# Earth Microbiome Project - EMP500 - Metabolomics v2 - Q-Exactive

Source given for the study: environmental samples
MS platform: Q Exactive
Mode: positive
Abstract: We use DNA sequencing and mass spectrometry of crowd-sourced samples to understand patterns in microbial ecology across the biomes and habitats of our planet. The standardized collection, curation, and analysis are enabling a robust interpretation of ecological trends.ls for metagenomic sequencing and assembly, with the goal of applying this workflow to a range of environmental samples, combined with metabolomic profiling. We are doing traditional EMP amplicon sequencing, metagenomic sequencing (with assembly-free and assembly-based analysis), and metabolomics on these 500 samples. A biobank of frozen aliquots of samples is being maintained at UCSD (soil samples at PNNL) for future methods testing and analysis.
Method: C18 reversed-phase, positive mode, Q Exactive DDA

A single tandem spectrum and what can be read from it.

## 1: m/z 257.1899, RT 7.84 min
57.0704:635 C4H9+,67.0545:479 C5H7+,69.0701:593 C5H9+,81.0700:790 C6H9+,91.0543:820 C7H7+,93.0699:569 C7H9+,95.0855:1114 C7H11+,105.0697:885 C8H9+,107.0854:1269 C8H11+,109.1011:2973 C8H13+,119.0855:8056 C9H11+,121.1013:818,123.1169:529 C9H15+,131.0854:518 C10H11+,133.1012:1471 C10H13+,135.1164:476 C10H15+,137.0960:4265 C9H13O+,145.1012:1233 C11H13+,147.1172:595 C11H15+,151.1118:891 C10H15O+,159.1168:1352 C12H15+ (C6H10O lost),169.1008:1046 C13H13+ (C5H12O lost),173.1321:1136 C13H17+ (C5H8O lost),183.1166:513 C14H15+ (C4H10O lost),215.1794:5629 C16H23+ (C2H2O lost),229.1946:703 C17H25+ (CO lost),239.1794:2071 C18H23+ (H2O lost),257.1899:9999 C18H25O+ (precursor)
What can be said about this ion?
Composition C18H25O+; not identified further.
